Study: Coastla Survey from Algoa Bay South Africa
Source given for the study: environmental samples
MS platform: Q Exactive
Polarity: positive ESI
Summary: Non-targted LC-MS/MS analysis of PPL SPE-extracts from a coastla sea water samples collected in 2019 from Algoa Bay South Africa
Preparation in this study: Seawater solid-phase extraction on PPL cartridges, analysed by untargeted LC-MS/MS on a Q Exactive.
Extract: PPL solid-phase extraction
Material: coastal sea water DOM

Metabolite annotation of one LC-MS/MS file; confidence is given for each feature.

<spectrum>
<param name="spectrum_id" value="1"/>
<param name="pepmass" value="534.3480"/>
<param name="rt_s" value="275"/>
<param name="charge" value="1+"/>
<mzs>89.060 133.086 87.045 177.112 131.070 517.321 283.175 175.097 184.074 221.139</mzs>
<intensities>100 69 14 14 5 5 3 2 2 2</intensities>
<assignment>"C4H9O2+" "C6H13O3+" "C4H7O2+" "C8H17O4+" "C6H11O3+" "" "" "" "" ""</assignment>
</spectrum>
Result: Ion C23H52NO12+, likely [M+NH4]+ of C23H48O12; structure open.
Chance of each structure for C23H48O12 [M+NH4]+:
  CC(O)COCCOCCOCCOCCOCCOCCOCCOCCOCCOCCO: 0.30
  COCCOCCOCCOCCOCCOCCOCCOCCOCCOCCOCCO: 0.28
  OCCCOCCOCCOCCOCCOCCOCCOCCOCCOCCOCCO: 0.12
  CC(CO)OCCOCCOCCOCCOCCOCCOCCOCCOCCOCCO (in silico): 0.03
  something else: 0.27

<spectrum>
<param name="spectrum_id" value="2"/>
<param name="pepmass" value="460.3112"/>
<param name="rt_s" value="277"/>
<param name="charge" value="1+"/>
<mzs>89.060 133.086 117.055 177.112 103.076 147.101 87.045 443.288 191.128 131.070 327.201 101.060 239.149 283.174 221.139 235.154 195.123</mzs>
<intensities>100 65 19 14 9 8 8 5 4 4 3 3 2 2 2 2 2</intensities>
<assignment>"C4H9O2+" "C6H13O3+" "C5H9O3+" "C8H17O4+" "C5H11O2+" "C7H15O3+" "C4H7O2+" "" "C9H19O4+" "C6H11O3+" "" "" "" "" "" "" ""</assignment>
</spectrum>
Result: Ion C20H46NO10+, likely [M+NH4]+ of C20H42O10; structure open. Likely class: Organooxygen compounds.
Chance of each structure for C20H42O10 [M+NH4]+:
  CC(O)COC(C)COCCOCCOCCOCCOCCOCCOCCO (in silico): 0.09
  CC(CO)OCC(C)OCCOCCOCCOCCOCCOCCOCCO (in silico): 0.06
  something else: 0.85

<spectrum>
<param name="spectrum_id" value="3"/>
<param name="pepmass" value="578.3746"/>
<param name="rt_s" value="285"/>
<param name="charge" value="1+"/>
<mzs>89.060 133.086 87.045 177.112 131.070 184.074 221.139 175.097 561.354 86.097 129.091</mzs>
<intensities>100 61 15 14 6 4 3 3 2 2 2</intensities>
<assignment>"C4H9O2+" "C6H13O3+" "C4H7O2+" "C8H17O4+" "C6H11O3+" "" "" "" "" "" ""</assignment>
</spectrum>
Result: Ion C25H56NO13+, likely [M+NH4]+ of C25H52O13; structure open.
Chance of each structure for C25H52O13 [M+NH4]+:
  COCCOCCOCCOCCOCCOCCOCCOCCOCCOCCOCCOCCO: 0.30
  CC(O)COCCOCCOCCOCCOCCOCCOCCOCCOCCOCCOCCO: 0.13
  OCCCOCCOCCOCCOCCOCCOCCOCCOCCOCCOCCOCCO (in silico): 0.04
  something else: 0.53

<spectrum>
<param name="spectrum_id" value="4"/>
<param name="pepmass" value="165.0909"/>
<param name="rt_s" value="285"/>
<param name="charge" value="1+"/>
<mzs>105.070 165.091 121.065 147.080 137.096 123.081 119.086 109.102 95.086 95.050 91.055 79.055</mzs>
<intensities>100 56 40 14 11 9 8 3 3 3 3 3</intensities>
<assignment>"C8H9+ (C2H4O2 lost)" "C10H13O2+ (precursor)" "C8H9O+ (C2H4O lost)" "C10H11O+ (H2O lost)" "C9H13O+ (CO lost)" "C8H11O+ (C2H2O lost)" "C9H11+ (CH2O2 lost)" "" "" "" "" ""</assignment>
</spectrum>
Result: Composition C10H13O2+; not identified further.

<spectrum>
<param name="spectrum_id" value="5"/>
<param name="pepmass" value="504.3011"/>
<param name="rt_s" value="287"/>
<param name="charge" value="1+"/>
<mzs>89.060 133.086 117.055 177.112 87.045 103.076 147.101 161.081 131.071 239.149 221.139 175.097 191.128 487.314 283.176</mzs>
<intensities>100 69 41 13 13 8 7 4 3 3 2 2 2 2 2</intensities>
<assignment>"C4H9O2+" "C6H13O3+" "C5H9O3+" "C8H17O4+" "C4H7O2+" "C5H11O2+" "C7H15O3+" "C7H13O4+" "" "" "" "" "" "" ""</assignment>
</spectrum>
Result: Ion C21H46NO12+, likely [M+NH4]+ of C21H42O12; structure open.
Chance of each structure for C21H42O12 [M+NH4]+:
  O=C(O)CCOCCOCCOCCOCCOCCOCCOCCOCCOCCO: 0.14
  COC(=O)COCCOCCOCCOCCOCCOCCOCCOCCOCCO: 0.07
  something else: 0.79

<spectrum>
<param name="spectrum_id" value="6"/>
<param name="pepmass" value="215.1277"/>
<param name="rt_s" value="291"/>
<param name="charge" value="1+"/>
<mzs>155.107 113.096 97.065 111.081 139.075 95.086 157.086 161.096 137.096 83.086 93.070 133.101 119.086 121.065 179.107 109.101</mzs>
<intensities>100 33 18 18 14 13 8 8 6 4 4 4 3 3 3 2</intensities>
<assignment>"C9H15O2+ (C2H4O2 lost)" "C7H13O+ (C4H6O3 lost)" "C6H9O+ (C5H10O3 lost)" "C7H11O+ (C4H8O3 lost)" "C8H11O2+ (C3H8O2 lost)" "C7H11+ (C4H8O4 lost)" "C8H13O3+ (C3H6O lost)" "C11H13O+ (3 H2O lost)" "C9H13O+ (C2H6O3 lost)" "C6H11+ (C5H8O4 lost)" "" "" "" "" "" ""</assignment>
</spectrum>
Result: Composition C11H19O4+; not identified further.

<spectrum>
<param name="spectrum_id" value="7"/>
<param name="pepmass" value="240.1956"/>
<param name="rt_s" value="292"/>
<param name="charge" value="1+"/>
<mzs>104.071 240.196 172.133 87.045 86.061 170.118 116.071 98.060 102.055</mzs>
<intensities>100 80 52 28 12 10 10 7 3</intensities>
<assignment>"C4H10NO2+ (C10H16 lost)" "C14H26NO2+ (precursor)" "C9H18NO2+ (C5H8 lost)" "C4H7O2+ (C10H19N lost)" "C4H8NO+ (C10H18O lost)" "C9H16NO2+ (C5H10 lost)" "C5H10NO2+ (C9H16 lost)" "C5H8NO+ (C9H18O lost)" ""</assignment>
</spectrum>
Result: Composition C14H26NO2+; not identified further.

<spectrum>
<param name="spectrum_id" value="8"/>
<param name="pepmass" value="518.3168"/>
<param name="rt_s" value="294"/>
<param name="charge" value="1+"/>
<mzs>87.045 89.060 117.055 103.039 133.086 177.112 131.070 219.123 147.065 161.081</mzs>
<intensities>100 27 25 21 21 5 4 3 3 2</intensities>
<assignment>"C4H7O2+" "C4H9O2+" "C5H9O3+" "C4H7O3+" "C6H13O3+" "C8H17O4+" "C6H11O3+" "" "" ""</assignment>
</spectrum>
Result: Ion C22H48NO12+, likely [M+NH4]+ of C22H44O12; structure open.
Chance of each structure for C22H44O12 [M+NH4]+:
  COC(=O)CCOCCOCCOCCOCCOCCOCCOCCOCCOCCO: 0.25
  COCCOCCOCCOCCOCCOCCOCCOCCOCCOCC(=O)OC: 0.07
  CCOC(=O)COCCOCCOCCOCCOCCOCCOCCOCCOCCO (in silico): 0.04
  something else: 0.64

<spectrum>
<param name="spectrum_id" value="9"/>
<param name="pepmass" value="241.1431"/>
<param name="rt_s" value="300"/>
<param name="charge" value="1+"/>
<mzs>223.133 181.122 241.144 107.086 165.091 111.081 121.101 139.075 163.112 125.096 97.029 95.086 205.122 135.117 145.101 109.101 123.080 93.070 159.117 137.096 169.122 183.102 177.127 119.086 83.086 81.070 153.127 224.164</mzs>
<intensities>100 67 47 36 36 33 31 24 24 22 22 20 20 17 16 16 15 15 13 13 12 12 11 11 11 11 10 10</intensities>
<assignment>"C13H19O3+ (H2O lost)" "C11H17O2+ (C2H4O2 lost)" "C13H21O4+ (precursor)" "C8H11+ (C5H10O4 lost)" "C10H13O2+ (C3H8O2 lost)" "C7H11O+ (C6H10O3 lost)" "C9H13+ (C4H8O4 lost)" "C8H11O2+ (C5H10O2 lost)" "C11H15O+ (C2H6O3 lost)" "C8H13O+ (C5H8O3 lost)" "C5H5O2+ (C8H16O2 lost)" "C7H11+ (C6H10O4 lost)" "C13H17O2+ (2 H2O lost)" "C10H15+ (C3H6O4 lost)" "C11H13+ (C2H8O4 lost)" "C8H13+ (C5H8O4 lost)" "C8H11O+ (C5H10O3 lost)" "C7H9+ (C6H12O4 lost)" "C12H15+ (CH6O4 lost)" "C9H13O+ (C4H8O3 lost)" "C10H17O2+ (C3H4O2 lost)" "C10H15O3+ (C3H6O lost)" "C12H17O+ (CH2O2 + H2O lost)" "C9H11+ (C4H10O4 lost)" "C6H11+ (C7H10O4 lost)" "C6H9+ (C7H12O4 lost)" "C10H17O+ (C3H4O3 lost)" ""</assignment>
</spectrum>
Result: Ion C13H21O4+, likely [M+H]+ of C13H20O4; structure open.

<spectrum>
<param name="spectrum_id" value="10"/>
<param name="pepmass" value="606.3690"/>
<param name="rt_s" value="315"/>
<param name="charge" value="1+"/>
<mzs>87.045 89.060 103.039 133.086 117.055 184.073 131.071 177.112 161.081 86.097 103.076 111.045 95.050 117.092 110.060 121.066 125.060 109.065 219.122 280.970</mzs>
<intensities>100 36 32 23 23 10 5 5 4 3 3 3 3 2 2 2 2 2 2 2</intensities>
<assignment>"C4H7O2+" "C4H9O2+" "C4H7O3+" "C6H13O3+" "C5H9O3+" "C9H12O4+•" "C6H11O3+" "C8H17O4+" "C7H13O4+" "" "" "" "" "" "" "" "" "" "" ""</assignment>
</spectrum>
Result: Ion C26H56NO14+, likely [M+NH4]+ of C26H52O14; structure open.
Chance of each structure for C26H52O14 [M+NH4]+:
  CC(=O)OCCOCCOCCOCCOCCOCCOCCOCCOCCOCCOCCOCCO (in silico): 0.23
  something else: 0.77

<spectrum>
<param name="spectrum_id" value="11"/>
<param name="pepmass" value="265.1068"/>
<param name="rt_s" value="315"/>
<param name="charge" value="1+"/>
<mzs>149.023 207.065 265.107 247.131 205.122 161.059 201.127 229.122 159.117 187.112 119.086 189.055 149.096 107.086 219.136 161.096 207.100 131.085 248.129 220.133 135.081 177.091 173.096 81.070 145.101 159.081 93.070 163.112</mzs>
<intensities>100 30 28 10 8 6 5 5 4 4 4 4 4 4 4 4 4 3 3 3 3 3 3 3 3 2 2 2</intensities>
<assignment>"C8H5O3+ (C6H12O2 lost)" "C11H11O4+ (C3H6O lost)" "C14H17O5+ (precursor)" "" "" "C10H9O2+ (C4H8O3 lost)" "" "" "C12H15+ (C2H2O5 lost)" "C13H15O+ (CH2O4 lost)" "C9H11+ (C5H6O5 lost)" "" "" "" "" "" "" "" "" "" "" "" "" "" "" "" "" ""</assignment>
</spectrum>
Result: Composition C14H17O5+; not identified further.

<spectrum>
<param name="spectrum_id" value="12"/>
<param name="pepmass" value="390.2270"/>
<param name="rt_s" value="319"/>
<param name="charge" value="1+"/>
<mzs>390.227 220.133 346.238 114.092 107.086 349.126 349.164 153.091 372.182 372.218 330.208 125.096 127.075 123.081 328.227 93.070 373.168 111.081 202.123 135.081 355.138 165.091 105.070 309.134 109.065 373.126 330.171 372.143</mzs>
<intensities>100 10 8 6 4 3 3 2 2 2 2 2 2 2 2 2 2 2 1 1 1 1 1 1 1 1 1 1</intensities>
<assignment>"C22H32NO5+ (precursor)" "C13H18NO2+ (C9H14O3 lost)" "C21H32NO3+ (CO2 lost)" "C6H12NO+" "C8H11+" "" "" "C9H13O2+" "" "C22H30NO4+ (H2O lost)" "C20H28NO3+ (C2H4O2 lost)" "C8H13O+" "C7H11O2+" "C8H11O+" "C21H30NO2+ (CH2O3 lost)" "C7H9+" "" "C7H11O+" "C13H16NO+ (C9H16O4 lost)" "C9H11O+" "" "C10H13O2+" "C8H9+" "" "C7H9O+" "" "C19H24NO4+ (C3H8O lost)" ""</assignment>
</spectrum>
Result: Formula only (level 4): ion C22H32NO5+; adduct uncertain.

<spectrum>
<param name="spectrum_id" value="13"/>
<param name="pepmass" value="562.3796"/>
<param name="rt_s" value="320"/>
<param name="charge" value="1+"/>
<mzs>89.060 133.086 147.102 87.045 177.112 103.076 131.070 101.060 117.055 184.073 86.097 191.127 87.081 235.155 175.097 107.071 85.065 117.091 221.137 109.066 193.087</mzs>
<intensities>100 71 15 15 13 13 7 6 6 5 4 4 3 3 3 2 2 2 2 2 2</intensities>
<assignment>"C4H9O2+" "C6H13O3+" "C7H15O3+" "C4H7O2+" "C8H17O4+" "C5H11O2+" "C6H11O3+" "C5H9O2+" "C5H9O3+" "" "" "C9H19O4+" "" "" "" "" "" "" "" "" ""</assignment>
</spectrum>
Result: Ion C25H56NO12+, likely [M+NH4]+ of C25H52O12; structure open.
Chance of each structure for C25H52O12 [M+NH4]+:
  CC(C)OCCOCCOCCOCCOCCOCCOCCOCCOCCOCCOCCO: 0.06
  CCOCCOCCOCCOCCOCCOCCOCCOCCOCCOCCOCCOC: 0.05
  CC(COCCOCCOCCOCCOCCO)OCC(C)OCC(C)OCCOCCOCCO (in silico): 0.04
  something else: 0.85

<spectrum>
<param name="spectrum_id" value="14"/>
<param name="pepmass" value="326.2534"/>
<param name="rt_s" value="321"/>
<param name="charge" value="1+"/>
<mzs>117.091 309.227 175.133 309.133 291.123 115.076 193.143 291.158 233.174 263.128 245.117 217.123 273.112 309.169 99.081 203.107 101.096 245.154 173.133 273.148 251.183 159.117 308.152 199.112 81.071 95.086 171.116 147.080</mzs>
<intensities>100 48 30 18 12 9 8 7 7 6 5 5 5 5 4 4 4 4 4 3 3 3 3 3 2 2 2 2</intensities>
<assignment>"C6H13O2+" "C15H33O6+ (NH3 lost)" "C9H19O3+ (C6H17NO3 lost)" "" "" "C6H11O2+" "C9H21O4+ (C6H15NO2 lost)" "" "" "" "" "" "" "" "C6H11O+" "" "" "" "" "" "" "" "" "" "" "" "" ""</assignment>
</spectrum>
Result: Ion C15H36NO6+, likely [M+NH4]+ of C15H32O6; structure open.

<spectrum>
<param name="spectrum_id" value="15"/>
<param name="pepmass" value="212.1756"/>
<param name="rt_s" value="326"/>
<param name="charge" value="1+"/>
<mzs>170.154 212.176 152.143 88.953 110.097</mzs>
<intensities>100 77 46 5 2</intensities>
<assignment>"C10H20NO+ (CH2N2 lost)" "C11H22N3O+ (precursor)" "C10H18N+ (CH4N2O lost)" "" ""</assignment>
</spectrum>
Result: Ion C11H22N3O+, likely [M+H]+ of C11H21N3O; structure open.

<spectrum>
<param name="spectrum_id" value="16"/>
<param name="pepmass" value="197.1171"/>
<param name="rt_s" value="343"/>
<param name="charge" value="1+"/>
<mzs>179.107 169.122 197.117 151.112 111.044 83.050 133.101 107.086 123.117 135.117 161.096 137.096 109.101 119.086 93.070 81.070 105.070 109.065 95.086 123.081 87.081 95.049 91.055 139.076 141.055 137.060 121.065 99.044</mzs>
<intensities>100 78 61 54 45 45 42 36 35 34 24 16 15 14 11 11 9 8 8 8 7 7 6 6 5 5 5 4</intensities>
<assignment>"C11H15O2+ (H2O lost)" "C10H17O2+ (CO lost)" "C11H17O3+ (precursor)" "C10H15O+ (CH2O2 lost)" "C6H7O2+ (C5H10O lost)" "C5H7O+ (C6H10O2 lost)" "C10H13+ (CH2O2 + H2O lost)" "C8H11+ (C3H6O3 lost)" "C9H15+ (C2H2O3 lost)" "C10H15+ (CH2O3 lost)" "C11H13O+ (2 H2O lost)" "C9H13O+ (C2H4O2 lost)" "C8H13+ (C3H4O3 lost)" "C9H11+ (C2H6O3 lost)" "C7H9+ (C4H8O3 lost)" "C6H9+ (C5H8O3 lost)" "C8H9+ (C3H8O3 lost)" "C7H9O+ (C4H8O2 lost)" "C7H11+ (C4H6O3 lost)" "C8H11O+ (C3H6O2 lost)" "C5H11O+ (C6H6O2 lost)" "C6H7O+ (C5H10O2 lost)" "C7H7+ (C4H10O3 lost)" "C8H11O2+ (C3H6O lost)" "C7H9O3+ (C4H8 lost)" "C8H9O2+ (C3H8O lost)" "C8H9O+ (C3H8O2 lost)" "C5H7O2+ (C6H10O lost)"</assignment>
</spectrum>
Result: Composition C11H17O3+; not identified further.

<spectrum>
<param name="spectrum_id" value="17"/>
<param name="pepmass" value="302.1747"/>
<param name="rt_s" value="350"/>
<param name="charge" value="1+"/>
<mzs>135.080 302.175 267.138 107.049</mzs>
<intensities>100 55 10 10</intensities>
<assignment>"C9H11O+ (C9H13NO2 lost)" "C18H24NO3+ (precursor)" "C18H19O2+ (H2O + NH3 lost)" "C7H7O+ (C11H17NO2 lost)"</assignment>
</spectrum>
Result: Composition C18H24NO3+; not identified further.

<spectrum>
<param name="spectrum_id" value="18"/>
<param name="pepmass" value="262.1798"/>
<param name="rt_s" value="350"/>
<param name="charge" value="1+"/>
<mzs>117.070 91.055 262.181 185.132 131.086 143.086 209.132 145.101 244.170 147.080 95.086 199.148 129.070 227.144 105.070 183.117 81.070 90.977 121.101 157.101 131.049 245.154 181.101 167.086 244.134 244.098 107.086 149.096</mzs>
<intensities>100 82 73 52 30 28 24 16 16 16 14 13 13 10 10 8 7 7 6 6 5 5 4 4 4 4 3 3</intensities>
<assignment>"C9H9+ (C7H15NO2 lost)" "C7H7+ (C9H17NO2 lost)" "C16H24NO2+ (precursor)" "C14H17+ (C2H7NO2 lost)" "C10H11+ (C6H13NO2 lost)" "C11H11+ (C5H13NO2 lost)" "C16H17+ (2 H2O + NH3 lost)" "C11H13+ (C5H11NO2 lost)" "C16H22NO+ (H2O lost)" "C10H11O+ (C6H13NO lost)" "C7H11+ (C9H13NO2 lost)" "C15H19+ (CH5NO2 lost)" "C10H9+ (C6H15NO2 lost)" "C16H19O+ (H2O + NH3 lost)" "C8H9+ (C8H15NO2 lost)" "C14H15+ (C2H9NO2 lost)" "C6H9+ (C10H15NO2 lost)" "" "C9H13+ (C7H11NO2 lost)" "C12H13+ (C4H11NO2 lost)" "C9H7O+ (C7H17NO lost)" "C16H21O2+ (NH3 lost)" "C14H13+ (C2H11NO2 lost)" "" "" "" "" ""</assignment>
</spectrum>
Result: Composition C16H24NO2+; not identified further.

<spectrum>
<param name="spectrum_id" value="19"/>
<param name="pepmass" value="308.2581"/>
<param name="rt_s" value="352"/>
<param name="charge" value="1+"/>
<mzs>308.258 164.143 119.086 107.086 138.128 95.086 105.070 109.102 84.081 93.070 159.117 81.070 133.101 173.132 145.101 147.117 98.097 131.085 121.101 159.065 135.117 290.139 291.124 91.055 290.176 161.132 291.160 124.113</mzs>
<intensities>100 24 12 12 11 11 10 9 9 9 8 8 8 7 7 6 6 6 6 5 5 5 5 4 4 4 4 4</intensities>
<assignment>"C19H34NO2+ (precursor)" "C11H18N+ (C8H16O2 lost)" "C9H11+ (C10H23NO2 lost)" "C8H11+" "C9H16N+ (C10H18O2 lost)" "C7H11+" "C8H9+" "C8H13+ (C11H21NO2 lost)" "C5H10N+" "C7H9+" "C12H15+ (C7H19NO2 lost)" "C6H9+" "C10H13+ (C9H21NO2 lost)" "" "C11H13+ (C8H21NO2 lost)" "C11H15+ (C8H19NO2 lost)" "C6H12N+" "C10H11+ (C9H23NO2 lost)" "C9H13+ (C10H21NO2 lost)" "" "C10H15+ (C9H19NO2 lost)" "" "" "C7H7+" "" "C12H17+ (C7H17NO2 lost)" "" "C8H14N+ (C11H20O2 lost)"</assignment>
</spectrum>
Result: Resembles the [M+H]+ spectrum of Dihydrotestosterone (CC12CCC3C(CCC4CC(=O)CCC43C)C1CCC2O, m/z 291.2319); the precursor differs by +H3N. Ion formula C19H34NO2+. Treat the relationship as a lead only.

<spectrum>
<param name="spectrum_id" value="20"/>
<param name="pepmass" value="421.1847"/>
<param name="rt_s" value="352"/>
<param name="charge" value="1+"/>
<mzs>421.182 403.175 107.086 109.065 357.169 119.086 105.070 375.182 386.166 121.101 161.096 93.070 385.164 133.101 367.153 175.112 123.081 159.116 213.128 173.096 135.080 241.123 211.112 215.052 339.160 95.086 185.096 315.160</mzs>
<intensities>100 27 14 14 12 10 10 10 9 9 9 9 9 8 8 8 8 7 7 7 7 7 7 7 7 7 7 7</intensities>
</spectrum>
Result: No confident match or formula.
